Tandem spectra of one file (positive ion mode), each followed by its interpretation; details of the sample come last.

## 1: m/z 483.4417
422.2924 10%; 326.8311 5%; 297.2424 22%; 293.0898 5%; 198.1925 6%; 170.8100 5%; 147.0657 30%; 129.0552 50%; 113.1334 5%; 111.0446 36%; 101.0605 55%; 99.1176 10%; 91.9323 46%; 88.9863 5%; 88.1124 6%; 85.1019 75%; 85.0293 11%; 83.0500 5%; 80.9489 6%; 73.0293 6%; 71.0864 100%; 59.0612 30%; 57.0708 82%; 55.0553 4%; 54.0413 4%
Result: Likely formula C30H58O4 ([M+H]+, ion C30H59O4+). Likely class: Fatty Acyls. (p = 0.97). Elutes at 8.3 min.
Possible structures for C30H58O4 [M+H]+ (probability): bis(10-methylundecyl) hexanedioate, CC(C)CCCCCCCCCOC(=O)CCCCC(=O)OCCCCCCCCCC(C)C 24% | didodecyl hexanedioate, CCCCCCCCCCCCOC(=O)CCCCC(=O)OCCCCCCCCCCCC 9% | bis(2-ethyldecyl) hexanedioate, CCCCCCCCC(CC)COC(=O)CCCCC(=O)OCC(CC)CCCCCCCC 5% | bis(2-butyloctyl) hexanedioate, CCCCCCC(CCCC)COC(=O)CCCCC(=O)OCC(CCCC)CCCCCC 4% | not listed 58%
Annotated peaks: 297.2424 C18H33O3+ | 147.0657 C6H11O4+ | 129.0552 C6H9O3+ | 113.1334 C8H17+ | 111.0446 C6H7O2+ | 101.0605 C5H9O2+ | 99.1176 C7H15+ | 88.9863 C2HO4+ | 85.1019 C6H13+ | 85.0293 C4H5O2+ | 83.0500 C5H7O+ | 73.0293 C3H5O2+ | 71.0864 C5H11+ | 57.0708 C4H9+

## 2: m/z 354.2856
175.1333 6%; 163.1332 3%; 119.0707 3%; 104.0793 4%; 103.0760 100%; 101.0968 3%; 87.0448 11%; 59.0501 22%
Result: Likely formula C17H36O6 ([M+NH4]+, ion C17H40NO6+). Likely class: Organooxygen compounds. (p = 0.95). Elutes at 8.4 min.
Possible structures for C17H36O6 [M+NH4]+ (probability): CCCCOCCOCCOCOCCOCCOCCCC 42% | not listed 58%
Annotated peaks: 175.1333 C9H19O3+ | 103.0760 C5H11O2+ | 87.0448 C4H7O2+ | 59.0501 C3H7O+

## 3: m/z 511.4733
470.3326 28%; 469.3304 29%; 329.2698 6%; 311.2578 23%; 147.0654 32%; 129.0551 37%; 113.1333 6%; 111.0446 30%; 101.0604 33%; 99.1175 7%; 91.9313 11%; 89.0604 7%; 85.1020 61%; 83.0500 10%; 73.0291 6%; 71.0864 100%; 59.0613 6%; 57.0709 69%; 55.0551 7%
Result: Ion formula C32H63O4+; adduct and structure open. Likely class: Fatty Acyls. (p = 0.99). Elutes at 8.4 min.
Annotated peaks: 329.2698 C19H37O4+ | 311.2578 C19H35O3+ | 147.0654 C6H11O4+ | 129.0551 C6H9O3+ | 113.1333 C8H17+ | 111.0446 C6H7O2+ | 101.0604 C5H9O2+ | 99.1175 C7H15+ | 85.1020 C6H13+ | 83.0500 C5H7O+ | 73.0291 C3H5O2+ | 71.0864 C5H11+ | 57.0709 C4H9+ | 55.0551 C4H7+

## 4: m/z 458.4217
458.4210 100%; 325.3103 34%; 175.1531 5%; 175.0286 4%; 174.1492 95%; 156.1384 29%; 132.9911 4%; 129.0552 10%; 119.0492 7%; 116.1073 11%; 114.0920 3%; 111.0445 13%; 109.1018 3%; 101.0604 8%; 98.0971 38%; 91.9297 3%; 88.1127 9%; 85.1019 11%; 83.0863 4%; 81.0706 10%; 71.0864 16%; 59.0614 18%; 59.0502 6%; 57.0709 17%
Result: Ion formula C27H56NO4+; adduct and structure open. Likely class: Fatty Acyls. (p = 0.97). Elutes at 8.4 min.
Possible structures for C27H55NO4 [M+H]+ (probability): CCCCCCCCCCCCCCCCCC(=O)OC(C)CN(CC(C)O)CC(C)O (in silico) 12% | not listed 88%
Annotated peaks: 458.4210 precursor | 325.3103 C21H41O2+ | 174.1492 C9H20NO2+ | 156.1384 C9H18NO+ | 129.0552 C6H9O3+ | 119.0492 C8H7O+ | 116.1073 C6H14NO+ | 111.0445 C6H7O2+ | 101.0604 C5H9O2+ | 98.0971 C6H12N+ | 88.1127 C5H14N+ | 85.1019 C6H13+ | 83.0863 C6H11+ | 81.0706 C6H9+ | 71.0864 C5H11+ | 59.0502 C3H7O+ | 57.0709 C4H9+

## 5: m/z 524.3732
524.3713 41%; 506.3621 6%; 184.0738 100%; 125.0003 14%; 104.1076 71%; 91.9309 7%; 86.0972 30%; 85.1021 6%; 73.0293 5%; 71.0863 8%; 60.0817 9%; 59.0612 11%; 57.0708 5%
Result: [M+H]+ of LPC 18:0, C26H54NO7P (rule-based lipid annotation). Elutes at 8.5 min.
Annotated peaks: 524.3713 precursor | 506.3621 C26H53NO6P+ | 125.0003 C2H6O4P+ | 104.1076 C5H14NO+ | 86.0972 C5H12N+ | 85.1021 C6H13+ | 73.0293 C3H5O2+ | 71.0863 C5H11+ | 60.0817 C3H10N+ | 57.0708 C4H9+

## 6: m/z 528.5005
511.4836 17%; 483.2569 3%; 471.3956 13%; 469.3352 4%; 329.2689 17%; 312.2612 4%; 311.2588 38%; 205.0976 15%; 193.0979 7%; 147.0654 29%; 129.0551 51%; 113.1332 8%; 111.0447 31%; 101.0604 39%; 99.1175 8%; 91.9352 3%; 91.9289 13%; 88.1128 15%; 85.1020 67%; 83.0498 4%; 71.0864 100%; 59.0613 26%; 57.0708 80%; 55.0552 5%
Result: Likely formula C32H62O4 ([M+NH4]+, ion C32H66NO4+). Likely class: Fatty Acyls. (p = 0.98). Elutes at 8.5 min.
Possible structures for C32H62O4 [M+NH4]+ (probability): bis(11-methyldodecyl) hexanedioate, CC(C)CCCCCCCCCCOC(=O)CCCCC(=O)OCCCCCCCCCCC(C)C 23% | ditridecyl hexanedioate, CCCCCCCCCCCCCOC(=O)CCCCC(=O)OCCCCCCCCCCCCC 6% | bis(3-butylnonyl) hexanedioate, CCCCCCC(CCCC)CCOC(=O)CCCCC(=O)OCCC(CCCC)CCCCCC 5% | not listed 66%
Annotated peaks: 329.2689 C19H37O4+ | 147.0654 C6H11O4+ | 129.0551 C6H9O3+ | 113.1332 C8H17+ | 111.0447 C6H7O2+ | 101.0604 C5H9O2+ | 99.1175 C7H15+ | 85.1020 C6H13+ | 71.0864 C5H11+ | 57.0708 C4H9+ | 55.0552 C4H7+

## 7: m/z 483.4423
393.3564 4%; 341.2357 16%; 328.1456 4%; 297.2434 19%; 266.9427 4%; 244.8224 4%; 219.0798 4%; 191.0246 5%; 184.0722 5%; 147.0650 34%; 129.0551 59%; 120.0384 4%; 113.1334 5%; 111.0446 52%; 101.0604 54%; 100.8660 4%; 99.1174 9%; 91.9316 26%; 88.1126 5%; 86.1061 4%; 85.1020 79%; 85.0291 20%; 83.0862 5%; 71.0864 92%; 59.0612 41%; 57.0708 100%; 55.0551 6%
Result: Likely formula C30H58O4 ([M+H]+, ion C30H59O4+). Likely class: Fatty Acyls. (p = 0.97). Elutes at 8.5 min.
Possible structures for C30H58O4 [M+H]+ (probability): bis(10-methylundecyl) hexanedioate, CC(C)CCCCCCCCCOC(=O)CCCCC(=O)OCCCCCCCCCC(C)C 24% | didodecyl hexanedioate, CCCCCCCCCCCCOC(=O)CCCCC(=O)OCCCCCCCCCCCC 9% | bis(2-ethyldecyl) hexanedioate, CCCCCCCCC(CC)COC(=O)CCCCC(=O)OCC(CC)CCCCCCCC 5% | bis(2-butyloctyl) hexanedioate, CCCCCCC(CCCC)COC(=O)CCCCC(=O)OCC(CCCC)CCCCCC 4% | not listed 58%
Annotated peaks: 297.2434 C18H33O3+ | 147.0650 C6H11O4+ | 129.0551 C6H9O3+ | 113.1334 C8H17+ | 111.0446 C6H7O2+ | 101.0604 C5H9O2+ | 99.1174 C7H15+ | 85.1020 C6H13+ | 85.0291 C4H5O2+ | 83.0862 C6H11+ | 71.0864 C5H11+ | 57.0708 C4H9+ | 55.0551 C4H7+

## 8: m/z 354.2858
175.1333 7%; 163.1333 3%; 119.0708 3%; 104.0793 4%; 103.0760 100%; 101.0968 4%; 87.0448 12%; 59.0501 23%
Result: Likely formula C17H36O6 ([M+NH4]+, ion C17H40NO6+). Likely class: Organooxygen compounds. (p = 0.95). Elutes at 8.5 min.
Possible structures for C17H36O6 [M+NH4]+ (probability): CCCCOCCOCCOCOCCOCCOCCCC 42% | not listed 58%
Annotated peaks: 175.1333 C9H19O3+ | 103.0760 C5H11O2+ | 87.0448 C4H7O2+ | 59.0501 C3H7O+

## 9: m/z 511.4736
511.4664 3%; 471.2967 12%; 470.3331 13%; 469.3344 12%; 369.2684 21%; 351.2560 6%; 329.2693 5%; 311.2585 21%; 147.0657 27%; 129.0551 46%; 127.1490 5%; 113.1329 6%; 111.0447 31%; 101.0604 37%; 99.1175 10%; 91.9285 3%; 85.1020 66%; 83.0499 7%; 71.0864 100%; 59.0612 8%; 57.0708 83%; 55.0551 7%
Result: Ion formula C32H63O4+; adduct and structure open. Likely class: Fatty Acyls. (p = 0.99). Elutes at 8.5 min.
Annotated peaks: 329.2693 C19H37O4+ | 311.2585 C19H35O3+ | 147.0657 C6H11O4+ | 129.0551 C6H9O3+ | 127.1490 C9H19+ | 113.1329 C8H17+ | 111.0447 C6H7O2+ | 101.0604 C5H9O2+ | 99.1175 C7H15+ | 85.1020 C6H13+ | 83.0499 C5H7O+ | 71.0864 C5H11+ | 57.0708 C4H9+ | 55.0551 C4H7+

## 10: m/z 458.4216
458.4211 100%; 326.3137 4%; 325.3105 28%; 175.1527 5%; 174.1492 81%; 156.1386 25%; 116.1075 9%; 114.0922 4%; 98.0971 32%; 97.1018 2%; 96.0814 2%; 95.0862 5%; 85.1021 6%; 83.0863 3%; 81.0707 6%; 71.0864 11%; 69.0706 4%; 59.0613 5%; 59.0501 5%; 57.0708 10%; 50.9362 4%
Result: Ion formula C27H56NO4+; adduct and structure open. Likely class: Fatty Acyls. (p = 0.97). Elutes at 8.5 min.
Possible structures for C27H55NO4 [M+H]+ (probability): CCCCCCCCCCCCCCCCCC(=O)OC(C)CN(CC(C)O)CC(C)O (in silico) 12% | not listed 88%
Annotated peaks: 458.4211 precursor | 325.3105 C21H41O2+ | 174.1492 C9H20NO2+ | 156.1386 C9H18NO+ | 116.1075 C6H14NO+ | 114.0922 C6H12NO+ | 98.0971 C6H12N+ | 95.0862 C7H11+ | 85.1021 C6H13+ | 83.0863 C6H11+ | 81.0707 C6H9+ | 71.0864 C5H11+ | 69.0706 C5H9+ | 59.0501 C3H7O+ | 57.0708 C4H9+

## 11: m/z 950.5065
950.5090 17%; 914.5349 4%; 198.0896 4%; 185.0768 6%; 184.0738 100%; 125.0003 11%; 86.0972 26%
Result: Unknown. Elutes at 8.5 min.

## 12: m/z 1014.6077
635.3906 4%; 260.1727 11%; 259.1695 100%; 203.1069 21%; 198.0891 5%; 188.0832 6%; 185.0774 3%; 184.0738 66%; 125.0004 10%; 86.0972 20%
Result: No annotation. Elutes at 8.5 min.

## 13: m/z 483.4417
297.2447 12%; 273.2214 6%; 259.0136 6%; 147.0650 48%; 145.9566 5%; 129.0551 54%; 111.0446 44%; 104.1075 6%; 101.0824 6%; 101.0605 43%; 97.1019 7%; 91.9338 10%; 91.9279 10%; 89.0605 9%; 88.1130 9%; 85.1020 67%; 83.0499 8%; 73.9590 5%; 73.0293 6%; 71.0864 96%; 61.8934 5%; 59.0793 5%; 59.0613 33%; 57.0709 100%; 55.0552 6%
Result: Likely formula C30H58O4 ([M+H]+, ion C30H59O4+). Likely class: Fatty Acyls. (p = 0.97). Elutes at 8.6 min.
Possible structures for C30H58O4 [M+H]+ (probability): bis(10-methylundecyl) hexanedioate, CC(C)CCCCCCCCCOC(=O)CCCCC(=O)OCCCCCCCCCC(C)C 24% | didodecyl hexanedioate, CCCCCCCCCCCCOC(=O)CCCCC(=O)OCCCCCCCCCCCC 9% | bis(2-ethyldecyl) hexanedioate, CCCCCCCCC(CC)COC(=O)CCCCC(=O)OCC(CC)CCCCCCCC 5% | bis(2-butyloctyl) hexanedioate, CCCCCCC(CCCC)COC(=O)CCCCC(=O)OCC(CCCC)CCCCCC 4% | not listed 58%
Annotated peaks: 297.2447 C18H33O3+ | 147.0650 C6H11O4+ | 129.0551 C6H9O3+ | 111.0446 C6H7O2+ | 101.0605 C5H9O2+ | 97.1019 C7H13+ | 85.1020 C6H13+ | 83.0499 C5H7O+ | 73.0293 C3H5O2+ | 71.0864 C5H11+ | 57.0709 C4H9+ | 55.0552 C4H7+

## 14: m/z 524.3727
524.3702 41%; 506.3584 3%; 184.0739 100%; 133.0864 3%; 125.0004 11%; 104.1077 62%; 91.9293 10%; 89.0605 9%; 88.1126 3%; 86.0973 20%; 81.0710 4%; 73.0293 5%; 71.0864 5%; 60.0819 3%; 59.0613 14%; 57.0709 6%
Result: Fragments are those of a lysophosphatidylcholine. Mass fits LPC 18:0, C26H54NO7P, as [M+H]+. Elutes at 8.6 min.
Annotated peaks: 524.3702 precursor | 125.0004 C2H6O4P+ | 104.1077 C5H14NO+ | 86.0973 C5H12N+ | 73.0293 C3H5O2+ | 71.0864 C5H11+ | 57.0709 C4H9+

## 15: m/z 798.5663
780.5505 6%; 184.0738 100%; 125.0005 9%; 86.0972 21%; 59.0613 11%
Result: [M+H]+ of PC 36:4;O, C44H80NO9P. (p = 0.95). Elutes at 8.6 min.
Annotated peaks: 125.0005 C2H6O4P+ | 86.0972 C5H12N+

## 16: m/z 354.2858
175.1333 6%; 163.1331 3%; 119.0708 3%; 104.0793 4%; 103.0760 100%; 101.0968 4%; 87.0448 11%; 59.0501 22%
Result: Likely formula C17H36O6 ([M+NH4]+, ion C17H40NO6+). Likely class: Organooxygen compounds. (p = 0.95). Elutes at 8.7 min.
Possible structures for C17H36O6 [M+NH4]+ (probability): CCCCOCCOCCOCOCCOCCOCCCC 42% | not listed 58%
Annotated peaks: 175.1333 C9H19O3+ | 103.0760 C5H11O2+ | 87.0448 C4H7O2+ | 59.0501 C3H7O+

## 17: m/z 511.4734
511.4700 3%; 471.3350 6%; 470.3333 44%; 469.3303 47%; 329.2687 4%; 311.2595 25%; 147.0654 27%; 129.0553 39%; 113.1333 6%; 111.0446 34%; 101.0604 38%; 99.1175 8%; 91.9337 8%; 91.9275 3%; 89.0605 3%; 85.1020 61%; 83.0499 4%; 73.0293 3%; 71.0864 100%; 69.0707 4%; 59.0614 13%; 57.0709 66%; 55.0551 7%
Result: Ion formula C32H63O4+; adduct and structure open. Likely class: Fatty Acyls. (p = 0.99). Elutes at 8.7 min.
Annotated peaks: 511.4700 precursor | 311.2595 C19H35O3+ | 147.0654 C6H11O4+ | 129.0553 C6H9O3+ | 113.1333 C8H17+ | 111.0446 C6H7O2+ | 101.0604 C5H9O2+ | 99.1175 C7H15+ | 85.1020 C6H13+ | 71.0864 C5H11+ | 57.0709 C4H9+ | 55.0551 C4H7+

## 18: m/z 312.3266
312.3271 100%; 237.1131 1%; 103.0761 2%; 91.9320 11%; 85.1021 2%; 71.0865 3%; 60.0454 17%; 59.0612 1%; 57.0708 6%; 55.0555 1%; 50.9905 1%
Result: Likely formula C20H41NO ([M+H]+, ion C20H42NO+). (p = 0.97). Elutes at 8.7 min.
Possible structures for C20H41NO [M+H]+ (probability): N-octadecylacetamide, CCCCCCCCCCCCCCCCCCNC(C)=O 55% | not listed 45%
Annotated peaks: 312.3271 precursor | 85.1021 C6H13+ | 71.0865 C5H11+ | 60.0454 C2H6NO+ | 57.0708 C4H9+ | 55.0555 C4H7+

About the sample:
Organism: Homo sapiens
Instrument: Q-Exactive
Preparation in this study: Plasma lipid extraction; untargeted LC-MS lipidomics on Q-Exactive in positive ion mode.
Clinical group: normal control
Method: positive mode LC-MS, Q-Exactive
Material: plasma
Title: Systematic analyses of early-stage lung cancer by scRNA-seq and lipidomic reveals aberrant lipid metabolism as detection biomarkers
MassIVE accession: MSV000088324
